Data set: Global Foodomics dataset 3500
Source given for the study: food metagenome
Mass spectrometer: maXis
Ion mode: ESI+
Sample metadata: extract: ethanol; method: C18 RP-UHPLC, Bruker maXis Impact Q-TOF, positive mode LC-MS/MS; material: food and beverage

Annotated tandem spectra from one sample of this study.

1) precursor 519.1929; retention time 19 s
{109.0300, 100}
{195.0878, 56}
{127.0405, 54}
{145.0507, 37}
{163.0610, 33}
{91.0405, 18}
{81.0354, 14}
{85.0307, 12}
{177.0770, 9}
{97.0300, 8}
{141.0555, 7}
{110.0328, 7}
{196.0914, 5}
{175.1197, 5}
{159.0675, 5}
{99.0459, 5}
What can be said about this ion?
Composition C19H35O16+; not identified further. Likely class: Organooxygen compounds. (p = 0.99).
Peak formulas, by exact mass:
- 195.0878: C7H15O6+
- 177.0770: C7H13O5+
- 163.0610: C6H11O5+
- 159.0675: C7H11O4+
- 145.0507: C6H9O4+
- 141.0555: C7H9O3+
- 127.0405: C6H7O3+
- 109.0300: C6H5O2+
- 97.0300: C5H5O2+
- 91.0405: C3H7O3+

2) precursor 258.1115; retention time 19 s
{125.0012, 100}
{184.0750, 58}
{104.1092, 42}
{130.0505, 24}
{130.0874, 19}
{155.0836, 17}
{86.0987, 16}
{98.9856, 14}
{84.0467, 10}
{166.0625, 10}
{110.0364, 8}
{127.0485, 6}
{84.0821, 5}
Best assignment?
Composition C8H21NO6P+; not identified further. (p = 1.00).
Peak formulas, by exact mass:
- 184.0750: C5H15NO4P+ loss of C3H6O2
- 155.0836: C5H16O3P+ loss of C3H5NO3
- 130.0874: C6H12NO2+ loss of C2H9O4P
- 130.0505: C5H8NO3+ loss of C3H13O3P
- 125.0012: C2H6O4P+ loss of C6H15NO2
- 98.9856: H4O4P+ loss of C8H17NO2
- 84.0821: C5H10N+ loss of C3H11O6P

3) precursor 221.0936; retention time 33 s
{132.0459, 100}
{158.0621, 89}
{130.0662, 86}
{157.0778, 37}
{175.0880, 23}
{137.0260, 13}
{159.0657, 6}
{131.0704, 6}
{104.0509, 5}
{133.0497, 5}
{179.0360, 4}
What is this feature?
Likely formula C11H12N2O3 ([M+H]+, ion C11H13N2O3+). Likely class: Indoles and derivatives. (p = 0.98).
Chance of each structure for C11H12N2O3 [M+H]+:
- Oxindolylalanine, NC(CC1C(=O)Nc2ccccc21)C(=O)O 0.39
- 2-amino-3-(3-hydroxyindol-3-yl)propanoic acid, NC(CC1(O)C=Nc2ccccc21)C(=O)O 0.05
- 2-(3-amino-2-oxo-3,4-dihydro-1H-quinolin-4-yl)acetic acid, NC1C(=O)Nc2ccccc2C1CC(=O)O 0.04
- NC1CC2(O)C(O)c3ccccc3N2C1=O (in silico) 0.03
- something else 0.49
Peak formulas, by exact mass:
- 175.0880: C10H11N2O+ loss of CH2O2
- 158.0621: C10H8NO+ loss of CH5NO2
- 157.0778: C10H9N2+ loss of CH2O2 + H2O
- 132.0459: C8H6NO+ loss of C3H7NO2
- 130.0662: C9H8N+ loss of C2H5NO3
- 104.0509: C7H6N+ loss of C4H7NO3

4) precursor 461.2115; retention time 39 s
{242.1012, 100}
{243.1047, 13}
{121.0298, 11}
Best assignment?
Composition C18H34N2NaO10+; not identified further. (p = 0.97).
Peak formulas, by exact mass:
- 242.1012: C9H17NNaO5+
- 121.0298: C7H5O2+

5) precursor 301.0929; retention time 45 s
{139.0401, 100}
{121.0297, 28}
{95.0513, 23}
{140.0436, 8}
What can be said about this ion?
Likely formula C13H16O8 ([M+H]+, ion C13H17O8+). (p = 0.98).
Chance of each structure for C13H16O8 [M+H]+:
- Benzoic acid + 1O, O-Hex, O=C(O)c1ccc(OC2OC(CO)C(O)C(O)C2O)cc1 0.10
- 1-(4-Hydroxybenzoyl)glucose, O=C(OC1OC(CO)C(O)C(O)C1O)c1ccc(O)cc1 0.09
- something else 0.81
Peak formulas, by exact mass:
- 139.0401: C7H7O3+ loss of C6H10O5
- 121.0297: C7H5O2+ loss of C6H12O6

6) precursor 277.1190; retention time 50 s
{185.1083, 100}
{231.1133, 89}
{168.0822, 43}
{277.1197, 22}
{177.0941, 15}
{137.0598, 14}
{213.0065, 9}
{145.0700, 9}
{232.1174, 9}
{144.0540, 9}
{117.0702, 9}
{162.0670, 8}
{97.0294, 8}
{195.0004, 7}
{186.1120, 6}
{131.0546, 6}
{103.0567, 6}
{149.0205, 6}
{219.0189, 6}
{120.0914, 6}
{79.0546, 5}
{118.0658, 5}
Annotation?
Likely formula C14H16N2O4 ([M+H]+, ion C14H17N2O4+). (p = 0.93).
Chance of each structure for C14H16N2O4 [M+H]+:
- N#CCCC(NC(Cc1ccccc1)C(=O)O)C(=O)O (in silico) 0.16
- something else 0.84
Peak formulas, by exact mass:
- 277.1197: C14H17N2O4+ precursor
- 231.1133: C13H15N2O2+ loss of CH2O2
- 185.1083: C12H13N2+ loss of C2H4O4
- 168.0822: C12H10N+ loss of C2H7NO4
- 137.0598: C8H9O2+ loss of C6H8N2O2
- 118.0658: C8H8N+ loss of C6H9NO4
- 117.0702: C9H9+ loss of C5H8N2O4
- 97.0294: C5H5O2+ loss of C9H12N2O2
- 79.0546: C6H7+ loss of C8H10N2O4

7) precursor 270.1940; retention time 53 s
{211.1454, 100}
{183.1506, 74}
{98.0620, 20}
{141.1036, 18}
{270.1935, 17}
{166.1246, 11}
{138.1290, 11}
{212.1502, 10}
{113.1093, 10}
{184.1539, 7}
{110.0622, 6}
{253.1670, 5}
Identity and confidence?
Likely formula C12H23N5O2 ([M+H]+, ion C12H24N5O2+). Likely class: Carboxylic acids and derivatives. (p = 0.97).
Chance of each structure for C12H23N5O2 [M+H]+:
- cyclo(L-Leu-Arg), CC(C)CC1NC(=O)C(CCCNC(=N)N)NC1=O 0.44
- CCC(C)C1NC(=O)C(CCCNC(=N)N)NC1=O (in silico) 0.07
- something else 0.49
Peak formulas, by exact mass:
- 270.1935: C12H24N5O2+ precursor
- 253.1670: C12H21N4O2+ loss of NH3
- 211.1454: C11H19N2O2+ loss of CH5N3
- 183.1506: C10H19N2O+ loss of C2H5N3O
- 166.1246: C10H16NO+ loss of C2H8N4O
- 141.1036: C7H13N2O+ loss of C5H11N3O
- 138.1290: C9H16N+ loss of C3H8N4O2
- 113.1093: C6H13N2+ loss of C6H11N3O2

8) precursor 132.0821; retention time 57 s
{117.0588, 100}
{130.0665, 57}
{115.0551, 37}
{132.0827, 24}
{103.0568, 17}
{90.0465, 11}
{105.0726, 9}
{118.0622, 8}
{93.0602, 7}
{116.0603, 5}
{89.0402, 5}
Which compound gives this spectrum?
Composition C9H10N+; not identified further. May be an in-source fragment. (p = 1.00).
Peak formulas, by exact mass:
- 132.0827: C9H10N+ precursor
- 117.0588: C8H7N+•
- 115.0551: C9H7+ loss of NH3
- 90.0465: C7H6+•
- 89.0402: C7H5+ loss of C2H5N

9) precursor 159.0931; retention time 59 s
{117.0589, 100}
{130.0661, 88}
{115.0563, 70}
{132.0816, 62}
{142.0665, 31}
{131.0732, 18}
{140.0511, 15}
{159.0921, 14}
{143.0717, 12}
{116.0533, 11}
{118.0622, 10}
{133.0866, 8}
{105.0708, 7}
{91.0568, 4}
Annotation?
Likely formula C10H10N2 ([M+H]+, ion C10H11N2+). (p = 0.94).
Chance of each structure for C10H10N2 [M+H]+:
- 1,2,3,4-tetrahydropyrrolo[2,3-b]indole, c1ccc2c3c([nH]c2c1)NCC3 0.39
- 3-(aziridin-2-yl)-1H-indole, c1ccc2c(C3CN3)c[nH]c2c1 0.10
- 2-(1H-indol-3-yl)ethanimine, N=CCc1c[nH]c2ccccc12 0.06
- something else 0.45
Peak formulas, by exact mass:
- 159.0921: C10H11N2+ precursor
- 142.0665: C10H8N+ loss of NH3
- 132.0816: C9H10N+ loss of HCN
- 131.0732: C9H9N+•
- 130.0661: C9H8N+ loss of CH3N
- 117.0589: C8H7N+•
- 105.0708: C8H9+ loss of C2H2N2

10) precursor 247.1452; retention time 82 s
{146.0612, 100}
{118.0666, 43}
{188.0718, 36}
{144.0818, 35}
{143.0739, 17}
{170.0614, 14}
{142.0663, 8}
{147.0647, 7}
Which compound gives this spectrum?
Composition C14H19N2O2+; not identified further. (p = 1.00).
Peak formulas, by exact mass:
- 188.0718: C11H10NO2+ loss of C3H9N
- 170.0614: C11H8NO+ loss of C3H11NO
- 146.0612: C9H8NO+ loss of C5H11NO
- 144.0818: C10H10N+ loss of C4H9NO2
- 143.0739: C10H9N+•
- 142.0663: C10H8N+ loss of C4H11NO2
- 118.0666: C8H8N+ loss of C6H11NO2

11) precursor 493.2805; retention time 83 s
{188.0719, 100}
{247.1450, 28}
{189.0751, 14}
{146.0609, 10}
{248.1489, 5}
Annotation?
Composition C28H37N4O4+; not identified further. (p = 0.99).
Chance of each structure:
- Hypaphorine, C[N+](C)(C)C(Cc1c[nH]c2ccccc12)C(=O)O as [2M+H]+ 0.30
- 3-(1H-indol-3-yl)-2-(propylamino)propanoic acid, CCCNC(Cc1c[nH]c2ccccc12)C(=O)O as [2M+H]+ 0.20
- 3-(1H-indol-3-yl)-2-(propan-2-ylamino)propanoic acid, CC(C)NC(Cc1c[nH]c2ccccc12)C(=O)O as [2M+H]+ 0.08
- 3-(1H-indol-3-yl)-3-(propan-2-ylamino)propanoic acid, CC(C)NC(CC(=O)O)c1c[nH]c2ccccc12 as [2M+H]+ 0.03
- something else 0.39
Peak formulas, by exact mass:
- 247.1450: C14H19N2O2+
- 188.0719: C11H10NO2+
- 146.0609: C9H8NO+

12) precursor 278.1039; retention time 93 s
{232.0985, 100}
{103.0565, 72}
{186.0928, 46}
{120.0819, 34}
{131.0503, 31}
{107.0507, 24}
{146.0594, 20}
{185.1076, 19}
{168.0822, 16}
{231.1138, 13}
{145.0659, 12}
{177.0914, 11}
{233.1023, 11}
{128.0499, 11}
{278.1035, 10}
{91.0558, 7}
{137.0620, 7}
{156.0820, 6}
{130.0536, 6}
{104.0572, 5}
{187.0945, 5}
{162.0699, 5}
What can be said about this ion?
Likely formula C14H15NO5 ([M+H]+, ion C14H16NO5+). (p = 0.95).
Chance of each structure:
- O=C(O)C1CCC(=O)N1C(Cc1ccccc1)C(=O)O as [M+H]+ (in silico) 0.15
- O=C(O)C1CC(=O)N(C(Cc2ccccc2)C(=O)O)C1 as [M+H]+ 0.08
- 2-[[(1R)-1-carboxy-2-phenylethyl]amino]pentanedioic acid, O=C(O)CCC(NC(Cc1ccccc1)C(=O)O)C(=O)O as [M+H-H2O]+ 0.03
- something else 0.74
Peak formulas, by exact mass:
- 278.1035: C14H16NO5+ precursor
- 232.0985: C13H14NO3+ loss of CH2O2
- 186.0928: C12H12NO+ loss of C2H4O4
- 177.0914: C11H13O2+ loss of C3H3NO3
- 168.0822: C12H10N+ loss of C2H6O5
- 156.0820: C11H10N+ loss of C3H6O5
- 145.0659: C10H9O+ loss of C4H7NO4
- 131.0503: C9H7O+ loss of C5H9NO4
- 128.0499: C9H6N+ loss of C5H10O5
- 120.0819: C8H10N+ loss of C6H6O5
- 107.0507: C7H7O+ loss of C7H9NO4
- 91.0558: C7H7+ loss of C7H9NO5

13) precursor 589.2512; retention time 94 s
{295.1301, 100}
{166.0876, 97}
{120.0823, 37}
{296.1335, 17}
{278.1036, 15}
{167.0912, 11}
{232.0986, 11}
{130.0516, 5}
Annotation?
Composition C28H37N4O10+; not identified further. (p = 1.00).
Peak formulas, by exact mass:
- 295.1301: C14H19N2O5+
- 278.1036: C14H16NO5+
- 232.0986: C13H14NO3+
- 166.0876: C9H12NO2+
- 130.0516: C5H8NO3+
- 120.0823: C8H10N+

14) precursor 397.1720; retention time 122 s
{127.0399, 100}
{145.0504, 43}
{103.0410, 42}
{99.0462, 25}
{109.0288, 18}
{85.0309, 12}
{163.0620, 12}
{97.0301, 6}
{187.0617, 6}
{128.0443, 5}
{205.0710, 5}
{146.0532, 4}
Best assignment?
Likely formula C16H28O11 ([M+H]+, ion C16H29O11+). Likely class: Saccharolipids. (p = 0.98).
Peak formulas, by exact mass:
- 205.0710: C8H13O6+ loss of C8H16O5
- 187.0617: C8H11O5+
- 163.0620: C6H11O5+
- 145.0504: C6H9O4+
- 127.0399: C6H7O3+
- 109.0288: C6H5O2+
- 97.0301: C5H5O2+

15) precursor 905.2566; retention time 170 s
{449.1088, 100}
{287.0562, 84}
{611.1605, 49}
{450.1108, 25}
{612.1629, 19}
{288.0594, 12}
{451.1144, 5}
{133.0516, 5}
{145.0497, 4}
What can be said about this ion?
Likely formula C38H48O25 ([M+H]+, ion C38H49O25+). Likely class: Flavonoids. (p = 0.99).
Chance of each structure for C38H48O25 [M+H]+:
- O=c1c(OC2OC(CO)C(O)C(O)C2OC2OCC(O)(CO)C2O)c(-c2ccc(OC3OC(CO)C(O)C(O)C3O)cc2)oc2cc(OC3OC(CO)C(O)C(O)C3O)cc(O)c12 (in silico) 0.17
- something else 0.83
Peak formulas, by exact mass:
- 449.1088: C21H21O11+
- 287.0562: C15H11O6+
- 133.0516: C5H9O4+

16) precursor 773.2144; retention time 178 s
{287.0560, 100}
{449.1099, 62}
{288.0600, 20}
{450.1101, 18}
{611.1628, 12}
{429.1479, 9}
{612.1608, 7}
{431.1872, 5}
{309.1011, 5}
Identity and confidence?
Composition C33H41O21+; not identified further. (p = 1.00).
Peak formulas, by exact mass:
- 611.1628: C27H31O16+ loss of C6H10O5
- 449.1099: C21H21O11+
- 431.1872: C27H27O5+
- 309.1011: C15H17O7+
- 287.0560: C15H11O6+

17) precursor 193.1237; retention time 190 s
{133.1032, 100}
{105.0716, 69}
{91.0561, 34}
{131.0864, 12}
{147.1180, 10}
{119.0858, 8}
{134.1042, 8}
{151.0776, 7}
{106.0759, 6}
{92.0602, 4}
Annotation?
Composition C12H17O2+; not identified further. (p = 1.00).
Chance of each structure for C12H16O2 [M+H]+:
- CC(=O)OC1CC2CC1C1CC=CC21 0.21
- C=C(C)C1C=CC2(C)OC(=O)CC2C1 0.06
- something else 0.73
Peak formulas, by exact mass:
- 151.0776: C9H11O2+ loss of C3H6
- 147.1180: C11H15+ loss of CH2O2
- 133.1032: C10H13+ loss of C2H4O2
- 131.0864: C10H11+ loss of C2H6O2
- 119.0858: C9H11+ loss of C3H6O2
- 105.0716: C8H9+ loss of C4H8O2

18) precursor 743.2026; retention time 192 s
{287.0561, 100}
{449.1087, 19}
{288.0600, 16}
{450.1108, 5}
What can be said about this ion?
Composition C32H39O20+; not identified further. (p = 1.00).
Peak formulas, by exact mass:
- 449.1087: C21H21O11+
- 287.0561: C15H11O6+

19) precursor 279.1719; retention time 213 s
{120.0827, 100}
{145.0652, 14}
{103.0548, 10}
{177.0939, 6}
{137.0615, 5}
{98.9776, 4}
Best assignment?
[M+H]+ of C15H22N2O3: H-Ile-Phe, CCC(C)C(N)C(=O)NC(Cc1ccccc1)C(=O)O, or an isomer much like it. (p = 0.93).
Chance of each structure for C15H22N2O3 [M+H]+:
- H-Phe-Leu-OH, CC(C)CC(NC(=O)C(N)Cc1ccccc1)C(=O)O 0.13
- H-Ile-Phe, CCC(C)C(N)C(=O)NC(Cc1ccccc1)C(=O)O 0.04
- Phenylalanylisoleucine, CCC(C)C(NC(=O)C(N)Cc1ccccc1)C(=O)O 0.04
- something else 0.79
Peak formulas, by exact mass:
- 145.0652: C10H9O+ loss of C5H14N2O2
- 137.0615: C8H9O2+ loss of C7H14N2O
- 120.0827: C8H10N+ loss of C7H13NO3
- 103.0548: C8H7+ loss of C7H16N2O3

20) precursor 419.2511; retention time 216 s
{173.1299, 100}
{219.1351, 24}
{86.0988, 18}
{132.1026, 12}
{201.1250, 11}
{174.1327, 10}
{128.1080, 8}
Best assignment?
Likely formula C18H34N4O7 ([M+H]+, ion C18H35N4O7+). (p = 0.97).
Chance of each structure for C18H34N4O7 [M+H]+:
- CC(C)CC(NC(=O)C(CO)NC(=O)C(CC(C)C)NC(=O)C(N)CO)C(=O)O (in silico) 0.04
- CCC(C)C(NC(=O)C(N)CO)C(=O)NC(CO)C(=O)NC(CC(C)C)C(=O)O (in silico) 0.03
- CCC(C)C(NC(=O)C(CO)NC(=O)C(NC(=O)C(N)CO)C(C)CC)C(=O)O (in silico) 0.03
- something else 0.90
Peak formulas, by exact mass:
- 219.1351: C9H19N2O4+
- 201.1250: C9H17N2O3+
- 173.1299: C8H17N2O2+
- 132.1026: C6H14NO2+
- 128.1080: C7H14NO+

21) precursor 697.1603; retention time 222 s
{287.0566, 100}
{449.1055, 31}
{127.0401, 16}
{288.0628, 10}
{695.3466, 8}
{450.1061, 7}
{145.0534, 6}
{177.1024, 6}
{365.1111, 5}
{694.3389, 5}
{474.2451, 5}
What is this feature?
Likely formula C30H32O19 ([M+H]+, ion C30H33O19+). Likely class: Flavonoids. (p = 0.94).
Chance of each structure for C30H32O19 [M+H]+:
- O=C(O)CC(=O)OCC1OC(OCC2OC(Oc3c(-c4ccc(O)cc4)oc4cc(O)cc(O)c4c3=O)C(O)C(O)C2O)C(O)C(O)C1O (in silico) 0.09
- O=C(O)CC(=O)OCC1OC(Oc2c(-c3ccc(OC4OC(CO)C(O)C(O)C4O)cc3)oc3cc(O)cc(O)c3c2=O)C(O)C(O)C1O (in silico) 0.04
- Kaempferol 3-(6''-malonylglucoside)-7-glucoside, O=C(O)CC(=O)OCC1OC(Oc2c(-c3ccc(O)cc3)oc3cc(OC4OC(CO)C(O)C(O)C4O)cc(O)c3c2=O)C(O)C(O)C1O 0.04
- something else 0.83
Peak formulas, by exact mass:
- 365.1111: C14H21O11+
- 287.0566: C15H11O6+
- 127.0401: C6H7O3+

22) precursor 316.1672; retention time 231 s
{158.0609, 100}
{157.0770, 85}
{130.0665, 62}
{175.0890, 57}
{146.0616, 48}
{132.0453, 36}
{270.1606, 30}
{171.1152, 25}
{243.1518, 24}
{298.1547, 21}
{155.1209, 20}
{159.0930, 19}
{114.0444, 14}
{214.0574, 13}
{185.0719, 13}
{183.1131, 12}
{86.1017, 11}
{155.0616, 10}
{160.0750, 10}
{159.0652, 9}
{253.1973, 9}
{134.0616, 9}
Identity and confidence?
[M+H]+ of C17H21N3O3; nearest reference CC(C)CC1NC(=O)C2CC3(O)c4ccccc4NC3N2C1=O, or a close isomer.
Peak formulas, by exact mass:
- 270.1606: C16H20N3O+ loss of CH2O2
- 243.1518: C15H19N2O+ loss of C2H3NO2
- 185.0719: C11H9N2O+ loss of C6H13NO2
- 175.0890: C10H11N2O+ loss of C7H11NO2
- 171.1152: C8H15N2O2+ loss of C9H7NO
- 159.0930: C10H11N2+ loss of C7H11NO3
- 158.0609: C10H8NO+ loss of C7H14N2O2
- 157.0770: C10H9N2+ loss of C7H13NO3
- 146.0616: C9H8NO+ loss of C8H14N2O2
- 134.0616: C8H8NO+ loss of C9H14N2O2
- 132.0453: C8H6NO+ loss of C9H16N2O2
- 130.0665: C9H8N+ loss of C8H14N2O3

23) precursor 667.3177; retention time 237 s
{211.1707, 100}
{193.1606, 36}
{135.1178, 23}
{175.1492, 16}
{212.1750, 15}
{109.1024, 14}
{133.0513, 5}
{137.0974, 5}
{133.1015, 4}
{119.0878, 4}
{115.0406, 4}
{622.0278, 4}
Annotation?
Likely formula C30H50O16 ([M+H]+, ion C30H51O16+). Likely class: Fatty Acyls. (p = 0.91).
Peak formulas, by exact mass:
- 211.1707: C13H23O2+
- 193.1606: C13H21O+
- 175.1492: C13H19+
- 137.0974: C9H13O+
- 135.1178: C10H15+
- 133.1015: C10H13+
- 133.0513: C5H9O4+
- 115.0406: C5H7O3+
- 109.1024: C8H13+

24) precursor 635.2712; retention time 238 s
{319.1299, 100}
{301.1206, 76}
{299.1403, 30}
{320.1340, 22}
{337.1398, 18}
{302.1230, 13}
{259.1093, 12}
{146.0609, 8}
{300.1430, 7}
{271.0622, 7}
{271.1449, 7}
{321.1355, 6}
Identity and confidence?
No confident match or formula.

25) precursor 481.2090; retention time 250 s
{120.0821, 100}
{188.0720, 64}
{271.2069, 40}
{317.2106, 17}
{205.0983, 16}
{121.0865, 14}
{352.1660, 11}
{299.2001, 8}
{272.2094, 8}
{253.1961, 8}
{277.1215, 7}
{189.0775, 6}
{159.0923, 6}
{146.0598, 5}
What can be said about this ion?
Likely formula C25H28N4O6 ([M+H]+, ion C25H29N4O6+). Likely class: Carboxylic acids and derivatives. (p = 0.91).
Chance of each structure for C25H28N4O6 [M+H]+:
- NC(CCC(=O)NC(Cc1ccccc1)C(=O)NC(Cc1c[nH]c2ccccc12)C(=O)O)C(=O)O (in silico) 0.15
- NC(Cc1ccccc1)C(=O)NC(CCC(=O)O)C(=O)NC(Cc1c[nH]c2ccccc12)C(=O)O 0.04
- something else 0.81
Peak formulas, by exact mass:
- 352.1660: C17H24N2O6+•
- 277.1215: C14H17N2O4+
- 253.1961: C19H25+
- 205.0983: C11H13N2O2+
- 188.0720: C11H10NO2+
- 159.0923: C10H11N2+
- 120.0821: C8H10N+
